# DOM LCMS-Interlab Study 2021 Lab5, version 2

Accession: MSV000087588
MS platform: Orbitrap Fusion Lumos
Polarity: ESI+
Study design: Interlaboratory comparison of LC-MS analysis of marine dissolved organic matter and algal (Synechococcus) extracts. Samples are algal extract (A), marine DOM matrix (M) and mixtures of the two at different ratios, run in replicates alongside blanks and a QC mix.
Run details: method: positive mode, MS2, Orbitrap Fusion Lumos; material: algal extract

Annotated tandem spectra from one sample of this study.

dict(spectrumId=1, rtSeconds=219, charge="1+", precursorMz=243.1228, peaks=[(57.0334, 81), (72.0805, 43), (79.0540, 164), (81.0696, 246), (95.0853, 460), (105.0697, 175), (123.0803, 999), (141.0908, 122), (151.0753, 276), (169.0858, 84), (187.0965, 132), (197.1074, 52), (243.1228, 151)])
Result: The ion is C12H19O5+. Estimated probability 0.99.
Assigned peaks: m/z 57.0334 C3H5O+; m/z 79.0540 C6H7+; m/z 81.0696 C6H9+; m/z 95.0853 C7H11+; m/z 105.0697 C8H9+; m/z 123.0803 C8H11O+; m/z 141.0908 C8H13O2+; m/z 151.0753 C9H11O2+; m/z 169.0858 C9H13O3+; m/z 187.0965 C9H15O4+; m/z 243.1228 C12H19O5+ (precursor)

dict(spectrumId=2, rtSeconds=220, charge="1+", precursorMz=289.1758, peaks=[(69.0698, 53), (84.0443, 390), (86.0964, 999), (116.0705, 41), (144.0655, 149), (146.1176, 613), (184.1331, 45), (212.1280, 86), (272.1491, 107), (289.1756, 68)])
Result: Likely formula C13H24N2O5 ([M+H]+, ion C13H25N2O5+). Likely class: Carboxylic acids and derivatives. Estimated probability 1.00.
Structure candidates for C13H24N2O5 [M+H]+, most likely first: COC(=O)C(N)CCC(=O)NC(CC(C)C)C(=O)OC (in silico), p=13%; something else, p=87%
Assigned peaks: m/z 69.0698 C5H9+; m/z 84.0443 C4H6NO+; m/z 86.0964 C5H12N+; m/z 116.0705 C5H10NO2+; m/z 144.0655 C6H10NO3+; m/z 146.1176 C7H16NO2+; m/z 184.1331 C10H18NO2+; m/z 212.1280 C11H18NO3+; m/z 272.1491 C13H22NO5+; m/z 289.1756 C13H25N2O5+ (precursor)

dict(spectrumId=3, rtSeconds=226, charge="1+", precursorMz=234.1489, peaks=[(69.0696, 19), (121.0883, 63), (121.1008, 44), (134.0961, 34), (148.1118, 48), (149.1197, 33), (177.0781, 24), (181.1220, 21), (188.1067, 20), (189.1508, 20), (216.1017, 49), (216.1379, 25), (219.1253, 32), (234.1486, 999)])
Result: The ion is C14H20NO2+. Estimated probability 0.98.
Assigned peaks: m/z 69.0696 C5H9+; m/z 121.0883 C8H11N+•; m/z 121.1008 C9H13+; m/z 134.0961 C9H12N+; m/z 148.1118 C10H14N+; m/z 149.1197 C10H15N+•; m/z 177.0781 C10H11NO2+•; m/z 181.1220 C11H17O2+; m/z 188.1067 C12H14NO+; m/z 189.1508 C13H19N+•; m/z 216.1379 C14H18NO+; m/z 219.1253 C13H17NO2+•; m/z 234.1486 C14H20NO2+ (precursor)

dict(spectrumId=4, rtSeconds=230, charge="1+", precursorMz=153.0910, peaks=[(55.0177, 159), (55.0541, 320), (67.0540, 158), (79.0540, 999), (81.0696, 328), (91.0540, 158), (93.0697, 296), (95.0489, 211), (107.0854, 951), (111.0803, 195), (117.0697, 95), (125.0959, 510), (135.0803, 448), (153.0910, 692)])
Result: The ion is C9H13O2+. Possibly formed in the source. Estimated probability 1.00.
Assigned peaks: m/z 55.0177 C3H3O+; m/z 55.0541 C4H7+; m/z 67.0540 C5H7+; m/z 79.0540 C6H7+; m/z 81.0696 C6H9+; m/z 91.0540 C7H7+; m/z 93.0697 C7H9+; m/z 95.0489 C6H7O+; m/z 107.0854 C8H11+; m/z 111.0803 C7H11O+; m/z 117.0697 C9H9+; m/z 125.0959 C8H13O+; m/z 135.0803 C9H11O+; m/z 153.0910 C9H13O2+ (precursor)

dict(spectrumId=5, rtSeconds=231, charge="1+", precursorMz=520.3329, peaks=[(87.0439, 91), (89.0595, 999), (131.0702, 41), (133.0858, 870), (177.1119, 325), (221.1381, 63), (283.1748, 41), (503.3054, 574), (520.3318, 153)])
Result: [M+NH4]+ of C22H46O12. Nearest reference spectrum undecaethylene glycol, OCCOCCOCCOCCOCCOCCOCCOCCOCCOCCOCCO; the fit is partial, so an isomer is as likely. Class: Organooxygen compounds.
Assigned peaks: m/z 87.0439 C4H7O2+; m/z 89.0595 C4H9O2+; m/z 131.0702 C6H11O3+; m/z 133.0858 C6H13O3+; m/z 177.1119 C8H17O4+; m/z 221.1381 C10H21O5+; m/z 503.3054 C22H47O12+; m/z 520.3318 C22H50NO12+ (precursor)

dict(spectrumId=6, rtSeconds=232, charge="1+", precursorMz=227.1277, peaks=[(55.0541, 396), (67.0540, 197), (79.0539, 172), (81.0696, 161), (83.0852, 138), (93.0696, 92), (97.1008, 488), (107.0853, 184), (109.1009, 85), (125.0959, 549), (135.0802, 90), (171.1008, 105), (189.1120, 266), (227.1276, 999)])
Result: The ion is C12H19O4+. Estimated probability 1.00.
Assigned peaks: m/z 55.0541 C4H7+; m/z 67.0540 C5H7+; m/z 79.0539 C6H7+; m/z 81.0696 C6H9+; m/z 83.0852 C6H11+; m/z 93.0696 C7H9+; m/z 97.1008 C7H13+; m/z 107.0853 C8H11+; m/z 109.1009 C8H13+; m/z 125.0959 C8H13O+; m/z 135.0802 C9H11O+; m/z 171.1008 C9H15O3+; m/z 189.1120 C9H17O4+; m/z 227.1276 C12H19O4+ (precursor)

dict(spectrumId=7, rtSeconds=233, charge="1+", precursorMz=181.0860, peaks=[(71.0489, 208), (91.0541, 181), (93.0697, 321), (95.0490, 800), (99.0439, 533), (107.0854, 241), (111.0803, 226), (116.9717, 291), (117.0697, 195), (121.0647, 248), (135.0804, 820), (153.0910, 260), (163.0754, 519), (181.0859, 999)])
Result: The ion is C10H13O3+. Estimated probability 1.00.
Assigned peaks: m/z 71.0489 C4H7O+; m/z 91.0541 C7H7+; m/z 93.0697 C7H9+; m/z 95.0490 C6H7O+; m/z 99.0439 C5H7O2+; m/z 107.0854 C8H11+; m/z 111.0803 C7H11O+; m/z 117.0697 C9H9+; m/z 121.0647 C8H9O+; m/z 135.0804 C9H11O+; m/z 153.0910 C9H13O2+; m/z 163.0754 C10H11O2+; m/z 181.0859 C10H13O3+ (precursor)

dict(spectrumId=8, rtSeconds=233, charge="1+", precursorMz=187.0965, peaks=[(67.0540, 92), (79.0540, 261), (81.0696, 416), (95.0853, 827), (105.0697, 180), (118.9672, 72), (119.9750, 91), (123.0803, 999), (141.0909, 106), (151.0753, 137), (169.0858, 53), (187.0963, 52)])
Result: The ion is C9H15O4+. Estimated probability 1.00.
Assigned peaks: m/z 67.0540 C5H7+; m/z 79.0540 C6H7+; m/z 81.0696 C6H9+; m/z 95.0853 C7H11+; m/z 105.0697 C8H9+; m/z 123.0803 C8H11O+; m/z 141.0909 C8H13O2+; m/z 151.0753 C9H11O2+; m/z 169.0858 C9H13O3+; m/z 187.0963 C9H15O4+ (precursor)

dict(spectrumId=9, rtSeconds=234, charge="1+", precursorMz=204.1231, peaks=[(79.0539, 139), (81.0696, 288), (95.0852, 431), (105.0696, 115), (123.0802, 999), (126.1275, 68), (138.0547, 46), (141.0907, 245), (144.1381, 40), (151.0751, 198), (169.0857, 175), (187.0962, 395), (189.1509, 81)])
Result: The ion is C9H18NO4+. Estimated probability 1.00.
Assigned peaks: m/z 79.0539 C6H7+; m/z 81.0696 C6H9+; m/z 95.0852 C7H11+; m/z 105.0696 C8H9+; m/z 123.0802 C8H11O+; m/z 141.0907 C8H13O2+; m/z 151.0751 C9H11O2+; m/z 169.0857 C9H13O3+; m/z 187.0962 C9H15O4+

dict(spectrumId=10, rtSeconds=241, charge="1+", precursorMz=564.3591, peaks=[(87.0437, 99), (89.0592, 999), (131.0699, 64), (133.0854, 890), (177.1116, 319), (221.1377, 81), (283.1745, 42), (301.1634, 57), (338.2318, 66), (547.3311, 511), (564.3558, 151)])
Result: [M+NH4]+ of C24H50O13. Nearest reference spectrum dodecaethylene glycol, OCCOCCOCCOCCOCCOCCOCCOCCOCCOCCOCCOCCO; the fit is partial, so an isomer is as likely. (Organic oxygen compounds / Organooxygen compounds).
Assigned peaks: m/z 87.0437 C4H7O2+; m/z 89.0592 C4H9O2+; m/z 131.0699 C6H11O3+; m/z 133.0854 C6H13O3+; m/z 177.1116 C8H17O4+; m/z 221.1377 C10H21O5+; m/z 547.3311 C24H51O13+; m/z 564.3558 C24H54NO13+ (precursor)

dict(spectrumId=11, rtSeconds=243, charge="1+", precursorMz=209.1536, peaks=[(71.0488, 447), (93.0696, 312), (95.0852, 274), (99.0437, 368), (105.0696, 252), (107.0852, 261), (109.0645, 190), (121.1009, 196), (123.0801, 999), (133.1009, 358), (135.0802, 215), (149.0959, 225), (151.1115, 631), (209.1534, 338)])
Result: The ion is C13H21O2+. Estimated probability 1.00.
Assigned peaks: m/z 71.0488 C4H7O+; m/z 93.0696 C7H9+; m/z 95.0852 C7H11+; m/z 99.0437 C5H7O2+; m/z 105.0696 C8H9+; m/z 107.0852 C8H11+; m/z 109.0645 C7H9O+; m/z 121.1009 C9H13+; m/z 123.0801 C8H11O+; m/z 133.1009 C10H13+; m/z 135.0802 C9H11O+; m/z 149.0959 C10H13O+; m/z 151.1115 C10H15O+; m/z 209.1534 C13H21O2+ (precursor)

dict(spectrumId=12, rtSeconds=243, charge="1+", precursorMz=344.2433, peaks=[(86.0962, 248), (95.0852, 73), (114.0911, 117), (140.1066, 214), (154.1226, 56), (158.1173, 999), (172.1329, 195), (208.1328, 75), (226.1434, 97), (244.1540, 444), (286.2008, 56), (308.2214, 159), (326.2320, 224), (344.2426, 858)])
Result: The ion is C18H34NO5+. Estimated probability 0.99.
Assigned peaks: m/z 86.0962 C5H12N+; m/z 95.0852 C7H11+; m/z 114.0911 C6H12NO+; m/z 140.1066 C8H14NO+; m/z 154.1226 C9H16NO+; m/z 158.1173 C8H16NO2+; m/z 172.1329 C9H18NO2+; m/z 226.1434 C12H20NO3+; m/z 244.1540 C12H22NO4+; m/z 286.2008 C15H28NO4+; m/z 308.2214 C18H30NO3+; m/z 326.2320 C18H32NO4+; m/z 344.2426 C18H34NO5+ (precursor)
